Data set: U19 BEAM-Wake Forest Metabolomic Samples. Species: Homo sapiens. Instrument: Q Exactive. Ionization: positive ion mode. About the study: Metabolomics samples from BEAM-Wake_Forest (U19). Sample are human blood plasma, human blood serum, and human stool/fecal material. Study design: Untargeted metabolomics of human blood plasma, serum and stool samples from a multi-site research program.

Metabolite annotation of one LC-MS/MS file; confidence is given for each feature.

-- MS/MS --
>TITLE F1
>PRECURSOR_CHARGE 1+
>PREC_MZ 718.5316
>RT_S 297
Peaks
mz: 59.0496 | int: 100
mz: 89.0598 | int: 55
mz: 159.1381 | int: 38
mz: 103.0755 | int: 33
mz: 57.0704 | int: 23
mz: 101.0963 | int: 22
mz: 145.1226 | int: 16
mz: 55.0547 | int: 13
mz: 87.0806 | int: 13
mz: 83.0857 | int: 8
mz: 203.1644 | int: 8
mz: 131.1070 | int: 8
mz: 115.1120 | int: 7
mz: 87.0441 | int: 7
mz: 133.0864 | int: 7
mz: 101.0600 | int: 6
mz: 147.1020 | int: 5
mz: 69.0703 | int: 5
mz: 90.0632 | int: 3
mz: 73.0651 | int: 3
Ion C35H76NO13+, likely [M+NH4]+ of C35H72O13; structure open. Class: Organooxygen compounds.
Peak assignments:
- 203.1644 C11H23O3+
- 159.1381 C9H19O2+
- 147.1020 C7H15O3+
- 145.1226 C8H17O2+
- 133.0864 C6H13O3+
- 131.1070 C7H15O2+
- 115.1120 C7H15O+
- 103.0755 C5H11O2+
- 101.0963 C6H13O+
- 101.0600 C5H9O2+
- 89.0598 C4H9O2+
- 87.0806 C5H11O+
- 87.0441 C4H7O2+
- 83.0857 C6H11+
- 69.0703 C5H9+
- 59.0496 C3H7O+
- 57.0704 C4H9+
- 55.0547 C4H7+

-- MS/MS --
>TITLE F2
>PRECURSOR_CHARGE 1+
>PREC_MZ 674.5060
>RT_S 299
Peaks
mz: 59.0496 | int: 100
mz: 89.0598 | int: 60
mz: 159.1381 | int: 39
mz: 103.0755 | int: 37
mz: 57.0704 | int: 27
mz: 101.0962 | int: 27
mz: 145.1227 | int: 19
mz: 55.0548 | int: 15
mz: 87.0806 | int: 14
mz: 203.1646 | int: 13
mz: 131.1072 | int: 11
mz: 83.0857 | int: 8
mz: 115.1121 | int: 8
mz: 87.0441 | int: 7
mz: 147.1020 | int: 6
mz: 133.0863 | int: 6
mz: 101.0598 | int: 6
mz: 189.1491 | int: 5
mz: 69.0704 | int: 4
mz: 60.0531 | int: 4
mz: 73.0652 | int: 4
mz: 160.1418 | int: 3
Ion C33H72NO12+, likely [M+NH4]+ of C33H68O12; structure open. Class: Organooxygen compounds.
Peak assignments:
- 203.1646 C11H23O3+
- 189.1491 C10H21O3+
- 159.1381 C9H19O2+
- 147.1020 C7H15O3+
- 145.1227 C8H17O2+
- 133.0863 C6H13O3+
- 131.1072 C7H15O2+
- 115.1121 C7H15O+
- 103.0755 C5H11O2+
- 101.0962 C6H13O+
- 101.0598 C5H9O2+
- 89.0598 C4H9O2+
- 87.0806 C5H11O+
- 87.0441 C4H7O2+
- 83.0857 C6H11+
- 69.0704 C5H9+
- 59.0496 C3H7O+
- 57.0704 C4H9+
- 55.0548 C4H7+

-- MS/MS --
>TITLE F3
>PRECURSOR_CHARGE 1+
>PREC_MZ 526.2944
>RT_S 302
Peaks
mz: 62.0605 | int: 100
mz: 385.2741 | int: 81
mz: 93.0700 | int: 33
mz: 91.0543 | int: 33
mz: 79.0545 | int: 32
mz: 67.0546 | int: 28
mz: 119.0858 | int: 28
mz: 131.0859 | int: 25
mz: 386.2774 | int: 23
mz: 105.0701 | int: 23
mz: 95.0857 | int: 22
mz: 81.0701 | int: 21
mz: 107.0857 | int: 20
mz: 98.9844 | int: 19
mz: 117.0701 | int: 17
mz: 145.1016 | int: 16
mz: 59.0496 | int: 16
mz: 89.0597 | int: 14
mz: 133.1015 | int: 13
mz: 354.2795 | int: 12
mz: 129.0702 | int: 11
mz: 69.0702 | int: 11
lysophosphatidylethanolamine; LPE 22:6; C27H44NO7P; [M+H]+. The chain is known only by its carbons and double bonds.
Peak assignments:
- 385.2741 C25H37O3+
- 354.2795 C24H36NO+
- 145.1016 C11H13+
- 133.1015 C10H13+
- 131.0859 C10H11+
- 129.0702 C10H9+
- 119.0858 C9H11+
- 117.0701 C9H9+
- 107.0857 C8H11+
- 105.0701 C8H9+
- 98.9844 H4O4P+
- 95.0857 C7H11+
- 93.0700 C7H9+
- 91.0543 C7H7+
- 81.0701 C6H9+
- 79.0545 C6H7+
- 69.0702 C5H9+
- 67.0546 C5H7+
- 62.0605 C2H8NO+
- 59.0496 C3H7O+

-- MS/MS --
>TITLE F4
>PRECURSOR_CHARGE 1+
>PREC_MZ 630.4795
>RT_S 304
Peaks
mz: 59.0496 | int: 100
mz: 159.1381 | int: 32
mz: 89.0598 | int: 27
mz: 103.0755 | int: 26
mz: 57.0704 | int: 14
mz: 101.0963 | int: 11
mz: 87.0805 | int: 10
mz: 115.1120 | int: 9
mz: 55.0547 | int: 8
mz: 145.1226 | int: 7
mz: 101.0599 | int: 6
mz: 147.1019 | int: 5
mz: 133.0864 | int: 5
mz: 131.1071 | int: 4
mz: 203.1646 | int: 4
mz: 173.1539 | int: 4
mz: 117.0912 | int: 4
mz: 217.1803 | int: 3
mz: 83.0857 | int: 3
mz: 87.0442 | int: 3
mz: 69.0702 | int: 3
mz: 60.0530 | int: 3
Ion C31H68NO11+, likely [M+NH4]+ of C31H64O11; structure open. Class: Organooxygen compounds.
Peak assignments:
- 203.1646 C11H23O3+
- 173.1539 C10H21O2+
- 159.1381 C9H19O2+
- 147.1019 C7H15O3+
- 145.1226 C8H17O2+
- 133.0864 C6H13O3+
- 131.1071 C7H15O2+
- 115.1120 C7H15O+
- 103.0755 C5H11O2+
- 101.0963 C6H13O+
- 101.0599 C5H9O2+
- 89.0598 C4H9O2+
- 87.0805 C5H11O+
- 59.0496 C3H7O+
- 57.0704 C4H9+
- 55.0547 C4H7+

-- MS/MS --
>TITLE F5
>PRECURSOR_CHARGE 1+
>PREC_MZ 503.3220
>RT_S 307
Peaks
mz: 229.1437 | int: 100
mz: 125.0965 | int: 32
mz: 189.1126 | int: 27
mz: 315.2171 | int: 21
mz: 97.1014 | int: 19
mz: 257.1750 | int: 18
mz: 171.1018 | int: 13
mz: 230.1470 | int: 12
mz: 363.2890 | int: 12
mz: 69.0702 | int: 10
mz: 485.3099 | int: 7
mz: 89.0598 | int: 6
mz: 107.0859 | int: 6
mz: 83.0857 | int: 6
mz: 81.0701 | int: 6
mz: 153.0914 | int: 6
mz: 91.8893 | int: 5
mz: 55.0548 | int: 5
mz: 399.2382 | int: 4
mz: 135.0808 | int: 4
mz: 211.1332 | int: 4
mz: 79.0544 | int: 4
Ion C26H47O9+, likely [M+H]+ of C26H46O9; structure open.
Peak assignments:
- 399.2382 C21H35O7+
- 363.2890 C23H39O3+
- 315.2171 C17H31O5+
- 257.1750 C14H25O4+
- 229.1437 C12H21O4+
- 211.1332 C12H19O3+
- 189.1126 C9H17O4+
- 171.1018 C9H15O3+
- 153.0914 C9H13O2+
- 135.0808 C9H11O+
- 125.0965 C8H13O+
- 107.0859 C8H11+
- 97.1014 C7H13+
- 89.0598 C4H9O2+
- 83.0857 C6H11+
- 81.0701 C6H9+
- 69.0702 C5H9+
- 55.0548 C4H7+

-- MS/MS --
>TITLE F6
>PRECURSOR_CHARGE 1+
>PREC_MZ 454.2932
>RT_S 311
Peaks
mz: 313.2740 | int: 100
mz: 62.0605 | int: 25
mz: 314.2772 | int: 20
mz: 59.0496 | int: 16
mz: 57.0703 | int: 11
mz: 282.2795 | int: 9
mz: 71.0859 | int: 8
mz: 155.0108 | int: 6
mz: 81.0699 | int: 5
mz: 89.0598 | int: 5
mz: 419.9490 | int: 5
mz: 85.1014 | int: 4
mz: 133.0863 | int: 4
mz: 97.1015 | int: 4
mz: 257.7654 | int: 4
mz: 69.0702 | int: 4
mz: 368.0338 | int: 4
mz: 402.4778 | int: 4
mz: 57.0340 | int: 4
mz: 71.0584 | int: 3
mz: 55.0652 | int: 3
Lipid: LPE 16:0 (C21H44NO7P, [M+H]+).
Peak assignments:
- 313.2740 C19H37O3+
- 282.2795 C18H36NO+
- 155.0108 C3H8O5P+
- 133.0863 C6H13O3+
- 97.1015 C7H13+
- 89.0598 C4H9O2+
- 85.1014 C6H13+
- 81.0699 C6H9+
- 71.0859 C5H11+
- 62.0605 C2H8NO+
- 59.0496 C3H7O+
- 57.0703 C4H9+

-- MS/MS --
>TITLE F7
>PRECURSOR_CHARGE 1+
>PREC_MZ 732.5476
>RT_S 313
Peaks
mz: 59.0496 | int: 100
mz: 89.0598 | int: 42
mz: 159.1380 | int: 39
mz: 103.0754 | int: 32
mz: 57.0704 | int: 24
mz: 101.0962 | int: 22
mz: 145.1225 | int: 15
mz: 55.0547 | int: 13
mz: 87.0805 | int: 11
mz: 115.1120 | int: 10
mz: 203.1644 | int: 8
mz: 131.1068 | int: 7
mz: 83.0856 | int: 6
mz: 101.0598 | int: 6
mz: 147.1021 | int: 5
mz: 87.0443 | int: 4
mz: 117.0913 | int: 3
Ion C36H78NO13+, likely [M+NH4]+ of C36H74O13; structure open. Class: Organooxygen compounds.
Peak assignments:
- 203.1644 C11H23O3+
- 159.1380 C9H19O2+
- 147.1021 C7H15O3+
- 145.1225 C8H17O2+
- 131.1068 C7H15O2+
- 115.1120 C7H15O+
- 103.0754 C5H11O2+
- 101.0962 C6H13O+
- 101.0598 C5H9O2+
- 89.0598 C4H9O2+
- 87.0805 C5H11O+
- 83.0856 C6H11+
- 59.0496 C3H7O+
- 57.0704 C4H9+
- 55.0547 C4H7+

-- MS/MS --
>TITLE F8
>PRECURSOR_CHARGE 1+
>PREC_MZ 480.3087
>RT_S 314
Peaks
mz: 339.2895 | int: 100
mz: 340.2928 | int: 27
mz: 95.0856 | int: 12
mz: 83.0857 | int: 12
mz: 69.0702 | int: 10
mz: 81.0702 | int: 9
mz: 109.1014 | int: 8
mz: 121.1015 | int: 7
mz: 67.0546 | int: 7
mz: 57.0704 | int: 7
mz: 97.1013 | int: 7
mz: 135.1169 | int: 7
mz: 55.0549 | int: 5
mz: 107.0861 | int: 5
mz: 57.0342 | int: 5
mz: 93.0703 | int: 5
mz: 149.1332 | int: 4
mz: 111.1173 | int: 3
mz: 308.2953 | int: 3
Level 3: LPE 18:1 | C23H46NO7P | [M+H]+. Double-bond position and branching are not determined.
Peak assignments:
- 339.2895 C21H39O3+
- 135.1169 C10H15+
- 121.1015 C9H13+
- 109.1014 C8H13+
- 107.0861 C8H11+
- 97.1013 C7H13+
- 95.0856 C7H11+
- 93.0703 C7H9+
- 83.0857 C6H11+
- 81.0702 C6H9+
- 69.0702 C5H9+
- 67.0546 C5H7+
- 57.0704 C4H9+
- 57.0342 C3H5O+
- 55.0549 C4H7+

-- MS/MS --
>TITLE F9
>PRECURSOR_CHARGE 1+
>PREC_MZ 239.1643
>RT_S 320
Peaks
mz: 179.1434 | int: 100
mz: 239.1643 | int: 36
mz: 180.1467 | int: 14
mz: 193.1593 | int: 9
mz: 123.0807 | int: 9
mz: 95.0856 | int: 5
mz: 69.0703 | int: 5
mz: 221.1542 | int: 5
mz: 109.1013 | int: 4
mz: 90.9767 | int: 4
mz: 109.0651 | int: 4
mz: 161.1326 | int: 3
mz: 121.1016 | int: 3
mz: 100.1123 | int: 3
Ion formula C14H23O3+; adduct and structure open.
Peak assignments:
- 239.1643 C14H23O3+ (precursor)
- 221.1542 C14H21O2+
- 193.1593 C13H21O+
- 179.1434 C12H19O+
- 123.0807 C8H11O+
- 109.1013 C8H13+
- 95.0856 C7H11+
- 69.0703 C5H9+

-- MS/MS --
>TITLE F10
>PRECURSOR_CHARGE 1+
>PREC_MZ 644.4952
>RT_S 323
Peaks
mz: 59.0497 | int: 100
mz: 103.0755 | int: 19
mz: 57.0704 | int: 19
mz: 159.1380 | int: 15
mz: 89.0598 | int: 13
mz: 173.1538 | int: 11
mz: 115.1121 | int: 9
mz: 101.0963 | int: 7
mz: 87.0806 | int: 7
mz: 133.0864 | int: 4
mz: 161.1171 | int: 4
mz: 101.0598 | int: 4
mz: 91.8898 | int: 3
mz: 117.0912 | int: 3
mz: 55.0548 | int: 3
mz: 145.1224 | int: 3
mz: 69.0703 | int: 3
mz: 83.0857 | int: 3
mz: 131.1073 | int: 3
Ion C32H70NO11+, likely [M+NH4]+ of C32H66O11; structure open. Class: Organooxygen compounds.
Peak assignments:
- 173.1538 C10H21O2+
- 159.1380 C9H19O2+
- 115.1121 C7H15O+
- 103.0755 C5H11O2+
- 101.0963 C6H13O+
- 89.0598 C4H9O2+
- 87.0806 C5H11O+
- 59.0497 C3H7O+
- 57.0704 C4H9+

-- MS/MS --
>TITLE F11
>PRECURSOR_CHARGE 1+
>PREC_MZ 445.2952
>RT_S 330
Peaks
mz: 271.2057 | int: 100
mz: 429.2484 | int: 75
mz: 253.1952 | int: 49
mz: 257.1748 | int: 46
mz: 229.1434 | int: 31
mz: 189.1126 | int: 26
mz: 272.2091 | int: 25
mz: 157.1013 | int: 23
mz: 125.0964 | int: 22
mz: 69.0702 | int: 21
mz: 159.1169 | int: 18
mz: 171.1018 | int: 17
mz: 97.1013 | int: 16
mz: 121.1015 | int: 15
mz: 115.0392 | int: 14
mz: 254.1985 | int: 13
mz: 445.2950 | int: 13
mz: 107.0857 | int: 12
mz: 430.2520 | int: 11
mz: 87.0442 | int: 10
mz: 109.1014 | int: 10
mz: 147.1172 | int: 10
Ion C27H41O5+, likely [M+H]+ of C27H40O5; structure open. Class: Steroids and steroid derivatives.
Peak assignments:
- 445.2950 C27H41O5+ (precursor)
- 271.2057 C19H27O+
- 257.1748 C14H25O4+
- 253.1952 C19H25+
- 229.1434 C12H21O4+
- 189.1126 C9H17O4+
- 171.1018 C9H15O3+
- 159.1169 C12H15+
- 157.1013 C12H13+
- 147.1172 C11H15+
- 125.0964 C8H13O+
- 121.1015 C9H13+
- 115.0392 C5H7O3+
- 109.1014 C8H13+
- 107.0857 C8H11+
- 97.1013 C7H13+
- 87.0442 C4H7O2+
- 69.0702 C5H9+

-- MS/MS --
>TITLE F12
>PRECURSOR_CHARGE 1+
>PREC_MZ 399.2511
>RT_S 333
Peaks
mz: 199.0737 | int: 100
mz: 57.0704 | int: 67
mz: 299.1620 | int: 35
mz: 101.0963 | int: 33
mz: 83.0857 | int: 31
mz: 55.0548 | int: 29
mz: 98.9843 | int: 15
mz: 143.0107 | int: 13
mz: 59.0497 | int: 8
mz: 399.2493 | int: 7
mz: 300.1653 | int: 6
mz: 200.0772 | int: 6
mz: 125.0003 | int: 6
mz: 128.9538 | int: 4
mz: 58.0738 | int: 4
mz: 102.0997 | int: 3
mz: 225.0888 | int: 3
C18H39O7P, seen as [M+H]+; assigned to Tri(butoxyethyl)phosphate, CCCCOCCOP(=O)(OCCOCCCC)OCCOCCCC. Class: Organic phosphoric acids and derivatives.
Peak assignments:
- 399.2493 C18H40O7P+ (precursor)
- 299.1620 C12H28O6P+ (*OP(=O)(OCCOCCCC)OCCOCCCC)
- 199.0737 C6H16O5P+
- 143.0107 C2H8O5P+
- 125.0003 C2H6O4P+
- 101.0963 C6H13O+ (*CCOCCCC)
- 98.9843 H4O4P+
- 83.0857 C6H11+
- 59.0497 C3H7O+
- 57.0704 C4H9+ (*CCCC)
- 55.0548 C4H7+
Candidates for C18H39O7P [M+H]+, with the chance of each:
- Tri(butoxyethyl)phosphate, CCCCOCCOP(=O)(OCCOCCCC)OCCOCCCC, p=0.96
- none of these, p=0.04

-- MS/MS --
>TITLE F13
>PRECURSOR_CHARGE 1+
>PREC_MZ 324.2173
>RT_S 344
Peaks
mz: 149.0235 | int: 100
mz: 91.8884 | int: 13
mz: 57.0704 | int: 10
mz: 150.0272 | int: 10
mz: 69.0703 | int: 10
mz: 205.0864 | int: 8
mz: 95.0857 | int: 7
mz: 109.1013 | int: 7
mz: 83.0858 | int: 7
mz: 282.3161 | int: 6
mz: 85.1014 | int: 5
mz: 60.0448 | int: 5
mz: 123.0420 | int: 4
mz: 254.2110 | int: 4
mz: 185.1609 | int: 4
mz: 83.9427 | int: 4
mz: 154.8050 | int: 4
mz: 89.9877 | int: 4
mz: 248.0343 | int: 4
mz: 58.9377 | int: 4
Ion C18H30NO4+, likely [M+NH4]+ of C18H26O4; structure open. Class: Benzene and substituted derivatives.
Peak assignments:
- 254.2110 C15H28NO2+
- 149.0235 C8H5O3+
- 109.1013 C8H13+
- 95.0857 C7H11+
- 85.1014 C6H13+
- 83.0858 C6H11+
- 69.0703 C5H9+
- 57.0704 C4H9+

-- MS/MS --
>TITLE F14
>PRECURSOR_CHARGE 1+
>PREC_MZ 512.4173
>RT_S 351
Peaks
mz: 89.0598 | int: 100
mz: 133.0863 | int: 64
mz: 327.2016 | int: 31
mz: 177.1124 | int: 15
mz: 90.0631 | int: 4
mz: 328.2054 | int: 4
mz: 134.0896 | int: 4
Ion C26H58NO8+, likely [M+NH4]+ of C26H54O8; structure open. Class: Organooxygen compounds.
Peak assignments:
- 327.2016 C14H31O8+
- 177.1124 C8H17O4+
- 133.0863 C6H13O3+
- 89.0598 C4H9O2+
Candidates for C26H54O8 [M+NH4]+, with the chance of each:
- Dodecylheptaglycol, CCCCCCCCCCCCOCCOCCOCCOCCOCCOCCOCCO, p=0.30
- CCCCCCCCCCC(C)OCCOCCOCCOCCOCCOCCOCCO (in silico), p=0.05
- none of these, p=0.65

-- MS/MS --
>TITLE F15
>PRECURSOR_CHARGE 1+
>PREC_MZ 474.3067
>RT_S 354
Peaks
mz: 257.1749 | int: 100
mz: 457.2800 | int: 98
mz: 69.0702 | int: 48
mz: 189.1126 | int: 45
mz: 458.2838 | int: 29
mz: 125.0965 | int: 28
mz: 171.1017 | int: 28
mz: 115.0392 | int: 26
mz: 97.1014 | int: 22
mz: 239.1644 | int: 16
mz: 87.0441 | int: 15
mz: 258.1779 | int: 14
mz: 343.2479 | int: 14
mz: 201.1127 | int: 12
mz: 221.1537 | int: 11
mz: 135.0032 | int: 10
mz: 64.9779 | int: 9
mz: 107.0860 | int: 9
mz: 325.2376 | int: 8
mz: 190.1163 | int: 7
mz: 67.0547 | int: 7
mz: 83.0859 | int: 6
Ion C24H44NO8+, likely [M+NH4]+ of C24H40O8; structure open.
Peak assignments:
- 457.2800 C24H41O8+
- 343.2479 C19H35O5+
- 325.2376 C19H33O4+
- 257.1749 C14H25O4+
- 239.1644 C14H23O3+
- 221.1537 C14H21O2+
- 201.1127 C10H17O4+
- 189.1126 C9H17O4+
- 171.1017 C9H15O3+
- 125.0965 C8H13O+
- 115.0392 C5H7O3+
- 107.0860 C8H11+
- 97.1014 C7H13+
- 87.0441 C4H7O2+
- 83.0859 C6H11+
- 69.0702 C5H9+
- 67.0547 C5H7+

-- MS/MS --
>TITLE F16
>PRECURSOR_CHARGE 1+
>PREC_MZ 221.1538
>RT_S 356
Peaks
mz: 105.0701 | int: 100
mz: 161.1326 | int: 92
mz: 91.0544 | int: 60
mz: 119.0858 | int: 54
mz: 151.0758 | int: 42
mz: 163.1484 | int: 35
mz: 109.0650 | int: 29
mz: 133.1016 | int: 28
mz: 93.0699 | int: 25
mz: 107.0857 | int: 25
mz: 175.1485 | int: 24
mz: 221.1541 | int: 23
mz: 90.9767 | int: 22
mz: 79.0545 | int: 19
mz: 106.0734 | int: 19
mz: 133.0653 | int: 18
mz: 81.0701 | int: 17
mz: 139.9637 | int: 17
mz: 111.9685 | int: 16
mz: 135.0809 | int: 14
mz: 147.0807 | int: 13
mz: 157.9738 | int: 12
Ion formula C14H21O2+; adduct and structure open.
Peak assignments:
- 221.1541 C14H21O2+ (precursor)
- 175.1485 C13H19+
- 163.1484 C12H19+
- 161.1326 C12H17+
- 151.0758 C9H11O2+
- 147.0807 C10H11O+
- 135.0809 C9H11O+
- 133.1016 C10H13+
- 133.0653 C9H9O+
- 119.0858 C9H11+
- 109.0650 C7H9O+
- 107.0857 C8H11+
- 105.0701 C8H9+
- 93.0699 C7H9+
- 91.0544 C7H7+
- 81.0701 C6H9+
- 79.0545 C6H7+

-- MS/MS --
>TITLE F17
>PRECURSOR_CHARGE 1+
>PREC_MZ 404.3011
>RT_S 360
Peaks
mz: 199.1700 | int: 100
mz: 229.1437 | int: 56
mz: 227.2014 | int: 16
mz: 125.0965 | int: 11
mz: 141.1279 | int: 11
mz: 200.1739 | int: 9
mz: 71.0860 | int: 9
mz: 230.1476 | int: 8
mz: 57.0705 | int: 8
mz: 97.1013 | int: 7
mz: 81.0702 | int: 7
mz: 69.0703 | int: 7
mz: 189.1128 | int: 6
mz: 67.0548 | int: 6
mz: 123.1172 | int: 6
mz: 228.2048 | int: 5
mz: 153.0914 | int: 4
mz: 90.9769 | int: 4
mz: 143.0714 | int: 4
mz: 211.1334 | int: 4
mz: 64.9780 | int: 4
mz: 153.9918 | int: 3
Ion C21H42NO6+, likely [M+NH4]+ of C21H38O6; structure open. Class: Fatty Acyls.
Peak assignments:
- 229.1437 C12H21O4+
- 227.2014 C14H27O2+
- 199.1700 C12H23O2+
- 189.1128 C9H17O4+
- 141.1279 C9H17O+
- 125.0965 C8H13O+
- 123.1172 C9H15+
- 97.1013 C7H13+
- 81.0702 C6H9+
- 71.0860 C5H11+
- 69.0703 C5H9+
- 67.0548 C5H7+
- 57.0705 C4H9+
Candidates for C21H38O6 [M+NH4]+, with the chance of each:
- CCCCCCCCC(=O)OCC(C)OC(=O)CCCCCCCC(=O)O (in silico), p=0.07
- CCCCCCCCC(=O)OCCCOC(=O)CCCCCCCC(=O)O (in silico), p=0.05
- CCCCCCCCC(=O)OC(C)COC(=O)CCCCCCCC(=O)O (in silico), p=0.03
- none of these, p=0.85

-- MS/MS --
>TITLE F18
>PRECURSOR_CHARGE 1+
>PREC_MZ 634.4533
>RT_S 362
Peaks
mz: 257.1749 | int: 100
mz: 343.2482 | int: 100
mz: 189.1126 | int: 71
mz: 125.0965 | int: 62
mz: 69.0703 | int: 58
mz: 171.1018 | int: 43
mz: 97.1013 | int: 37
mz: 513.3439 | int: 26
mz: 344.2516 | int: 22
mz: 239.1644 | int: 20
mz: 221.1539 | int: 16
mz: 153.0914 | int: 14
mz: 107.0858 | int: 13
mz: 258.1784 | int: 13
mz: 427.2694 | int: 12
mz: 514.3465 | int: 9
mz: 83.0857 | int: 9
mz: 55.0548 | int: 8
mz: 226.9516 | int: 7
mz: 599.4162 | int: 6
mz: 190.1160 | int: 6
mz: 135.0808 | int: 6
Ion C33H64NO10+, likely [M+NH4]+ of C33H60O10; structure open.
Peak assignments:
- 599.4162 C33H59O9+
- 343.2482 C19H35O5+
- 257.1749 C14H25O4+
- 239.1644 C14H23O3+
- 221.1539 C14H21O2+
- 189.1126 C9H17O4+
- 171.1018 C9H15O3+
- 153.0914 C9H13O2+
- 135.0808 C9H11O+
- 125.0965 C8H13O+
- 107.0858 C8H11+
- 97.1013 C7H13+
- 83.0857 C6H11+
- 69.0703 C5H9+
- 55.0548 C4H7+

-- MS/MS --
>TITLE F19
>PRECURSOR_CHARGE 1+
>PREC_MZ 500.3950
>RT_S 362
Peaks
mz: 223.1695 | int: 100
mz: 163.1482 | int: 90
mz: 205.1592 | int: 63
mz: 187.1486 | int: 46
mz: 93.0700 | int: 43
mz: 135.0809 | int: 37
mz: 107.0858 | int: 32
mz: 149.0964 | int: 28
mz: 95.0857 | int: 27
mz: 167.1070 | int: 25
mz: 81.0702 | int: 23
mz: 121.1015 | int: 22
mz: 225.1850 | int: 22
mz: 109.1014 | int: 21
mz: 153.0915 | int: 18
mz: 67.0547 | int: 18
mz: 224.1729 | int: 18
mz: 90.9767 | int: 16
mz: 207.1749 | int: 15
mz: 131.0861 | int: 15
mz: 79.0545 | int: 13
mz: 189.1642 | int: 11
Ion C28H54NO6+, likely [M+NH4]+ of C28H50O6; structure open.
Peak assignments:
- 225.1850 C14H25O2+
- 223.1695 C14H23O2+
- 207.1749 C14H23O+
- 205.1592 C14H21O+
- 189.1642 C14H21+
- 187.1486 C14H19+
- 167.1070 C10H15O2+
- 163.1482 C12H19+
- 153.0915 C9H13O2+
- 149.0964 C10H13O+
- 135.0809 C9H11O+
- 131.0861 C10H11+
- 121.1015 C9H13+
- 109.1014 C8H13+
- 107.0858 C8H11+
- 95.0857 C7H11+
- 93.0700 C7H9+
- 81.0702 C6H9+
- 79.0545 C6H7+
- 67.0547 C5H7+

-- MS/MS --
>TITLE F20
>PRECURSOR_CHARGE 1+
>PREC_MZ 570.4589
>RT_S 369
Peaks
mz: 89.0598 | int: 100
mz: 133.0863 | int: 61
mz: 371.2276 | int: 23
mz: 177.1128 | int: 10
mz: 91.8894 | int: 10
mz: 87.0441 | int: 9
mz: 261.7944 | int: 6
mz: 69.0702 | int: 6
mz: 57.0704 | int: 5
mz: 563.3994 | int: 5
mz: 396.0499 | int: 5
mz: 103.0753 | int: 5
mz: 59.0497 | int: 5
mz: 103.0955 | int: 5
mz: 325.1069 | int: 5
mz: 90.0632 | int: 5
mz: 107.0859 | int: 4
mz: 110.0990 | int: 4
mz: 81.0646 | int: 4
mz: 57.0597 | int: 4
Ion C29H64NO9+, likely [M+NH4]+ of C29H60O9; structure open.
Peak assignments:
- 371.2276 C16H35O9+
- 177.1128 C8H17O4+
- 133.0863 C6H13O3+
- 107.0859 C8H11+
- 103.0753 C5H11O2+
- 89.0598 C4H9O2+
- 87.0441 C4H7O2+
- 69.0702 C5H9+
- 59.0497 C3H7O+
- 57.0704 C4H9+
Candidates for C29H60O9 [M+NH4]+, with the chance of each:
- CCCCCCCCCCCC(C)OCCOCCOCCOCCOCCOCCOCCOCCO, p=0.26
- CCCCCCCCCCCCCOCCOCCOCCOCCOCCOCCOCCOCCO, p=0.14
- CCCCCCCCCCC(CC)OCCOCCOCCOCCOCCOCCOCCOCCO (in silico), p=0.04
- CCCCCCC(CCCCCC)OCCOCCOCCOCCOCCOCCOCCOCCO (in silico), p=0.03
- none of these, p=0.53

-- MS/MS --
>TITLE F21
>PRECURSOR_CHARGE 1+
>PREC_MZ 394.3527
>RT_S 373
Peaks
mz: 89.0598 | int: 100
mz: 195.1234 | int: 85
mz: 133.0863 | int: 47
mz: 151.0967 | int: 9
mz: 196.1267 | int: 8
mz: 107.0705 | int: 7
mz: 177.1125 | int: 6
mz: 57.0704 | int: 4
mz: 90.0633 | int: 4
Ion C21H48NO5+, likely [M+NH4]+ of C21H44O5; structure open. Class: Organooxygen compounds.
Peak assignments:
- 195.1234 C8H19O5+
- 151.0967 C6H15O4+
- 107.0705 C4H11O3+
- 57.0704 C4H9+
Candidates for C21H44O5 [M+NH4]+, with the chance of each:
- 2-[2-[2-(2-tridecoxyethoxy)ethoxy]ethoxy]ethanol, CCCCCCCCCCCCCOCCOCCOCCOCCO, p=0.13
- 2-[2-[2-(2-tridecan-7-yloxyethoxy)ethoxy]ethoxy]ethanol, CCCCCCC(CCCCCC)OCCOCCOCCOCCO, p=0.06
- CCCCCCCCCCCC(C)OCCOCCOCCOCCO (in silico), p=0.04
- none of these, p=0.77

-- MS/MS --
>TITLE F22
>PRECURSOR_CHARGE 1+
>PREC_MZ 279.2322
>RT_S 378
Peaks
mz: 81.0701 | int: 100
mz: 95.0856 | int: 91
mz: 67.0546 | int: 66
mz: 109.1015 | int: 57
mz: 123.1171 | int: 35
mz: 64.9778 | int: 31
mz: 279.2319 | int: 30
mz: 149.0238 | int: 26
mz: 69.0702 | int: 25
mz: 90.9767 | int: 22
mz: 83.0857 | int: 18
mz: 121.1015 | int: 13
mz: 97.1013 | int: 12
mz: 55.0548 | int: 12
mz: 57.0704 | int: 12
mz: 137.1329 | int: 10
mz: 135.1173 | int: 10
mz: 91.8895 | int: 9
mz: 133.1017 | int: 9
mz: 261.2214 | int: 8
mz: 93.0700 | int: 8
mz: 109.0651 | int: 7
Ion formula C18H31O2+; adduct and structure open. Class: Fatty Acyls.
Peak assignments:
- 279.2319 C18H31O2+ (precursor)
- 261.2214 C18H29O+
- 137.1329 C10H17+
- 135.1173 C10H15+
- 133.1017 C10H13+
- 123.1171 C9H15+
- 121.1015 C9H13+
- 109.1015 C8H13+
- 109.0651 C7H9O+
- 97.1013 C7H13+
- 95.0856 C7H11+
- 93.0700 C7H9+
- 83.0857 C6H11+
- 81.0701 C6H9+
- 69.0702 C5H9+
- 67.0546 C5H7+
- 57.0704 C4H9+
- 55.0548 C4H7+

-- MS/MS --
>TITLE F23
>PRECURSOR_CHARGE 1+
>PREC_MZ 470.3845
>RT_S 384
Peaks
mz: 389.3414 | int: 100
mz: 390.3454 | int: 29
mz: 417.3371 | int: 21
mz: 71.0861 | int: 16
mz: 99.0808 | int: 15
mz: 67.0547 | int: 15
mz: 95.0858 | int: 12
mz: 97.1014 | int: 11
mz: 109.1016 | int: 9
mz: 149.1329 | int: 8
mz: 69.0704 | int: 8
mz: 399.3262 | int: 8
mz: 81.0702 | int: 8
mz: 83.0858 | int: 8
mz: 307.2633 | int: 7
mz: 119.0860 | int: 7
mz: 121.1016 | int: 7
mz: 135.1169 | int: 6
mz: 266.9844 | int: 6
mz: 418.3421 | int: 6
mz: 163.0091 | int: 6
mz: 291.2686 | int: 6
Ion C27H52NO5+, likely [M+NH4]+ of C27H48O5; structure open.
Peak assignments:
- 417.3371 C27H45O3+
- 399.3262 C27H43O2+
- 389.3414 C26H45O2+
- 307.2633 C20H35O2+
- 291.2686 C20H35O+
- 149.1329 C11H17+
- 135.1169 C10H15+
- 121.1016 C9H13+
- 119.0860 C9H11+
- 109.1016 C8H13+
- 99.0808 C6H11O+
- 97.1014 C7H13+
- 95.0858 C7H11+
- 83.0858 C6H11+
- 81.0702 C6H9+
- 71.0861 C5H11+
- 69.0704 C5H9+
- 67.0547 C5H7+

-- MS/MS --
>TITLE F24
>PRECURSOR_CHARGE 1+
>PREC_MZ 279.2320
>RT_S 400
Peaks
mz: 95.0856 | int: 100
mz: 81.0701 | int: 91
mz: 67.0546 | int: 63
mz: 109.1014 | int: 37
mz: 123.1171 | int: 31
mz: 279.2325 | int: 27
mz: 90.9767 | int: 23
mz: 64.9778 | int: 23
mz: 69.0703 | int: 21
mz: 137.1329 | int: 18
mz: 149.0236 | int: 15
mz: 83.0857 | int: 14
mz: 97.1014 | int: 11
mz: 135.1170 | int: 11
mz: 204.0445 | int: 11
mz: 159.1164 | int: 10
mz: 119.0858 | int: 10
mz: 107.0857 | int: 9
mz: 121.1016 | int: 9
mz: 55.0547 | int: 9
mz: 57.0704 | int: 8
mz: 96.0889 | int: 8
Ion formula C18H31O2+; adduct and structure open.
Peak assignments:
- 279.2325 C18H31O2+ (precursor)
- 137.1329 C10H17+
- 135.1170 C10H15+
- 123.1171 C9H15+
- 121.1016 C9H13+
- 119.0858 C9H11+
- 109.1014 C8H13+
- 107.0857 C8H11+
- 97.1014 C7H13+
- 95.0856 C7H11+
- 83.0857 C6H11+
- 81.0701 C6H9+
- 69.0703 C5H9+
- 67.0546 C5H7+
- 57.0704 C4H9+
- 55.0547 C4H7+

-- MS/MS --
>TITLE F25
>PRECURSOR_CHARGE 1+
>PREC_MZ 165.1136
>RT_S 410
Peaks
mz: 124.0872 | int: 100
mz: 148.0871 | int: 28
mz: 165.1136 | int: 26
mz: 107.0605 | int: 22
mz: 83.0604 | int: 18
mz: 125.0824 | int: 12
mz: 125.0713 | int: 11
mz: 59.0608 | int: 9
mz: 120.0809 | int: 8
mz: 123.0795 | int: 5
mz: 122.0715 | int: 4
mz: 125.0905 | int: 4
Ion formula C8H13N4+; adduct and structure open.
Peak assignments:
- 165.1136 C8H13N4+ (precursor)
- 148.0871 C8H10N3+
- 125.0824 C5H9N4+
- 124.0872 C6H10N3+
- 122.0715 C6H8N3+
- 107.0605 C6H7N2+
- 83.0604 C4H7N2+
- 59.0608 C2H7N2+
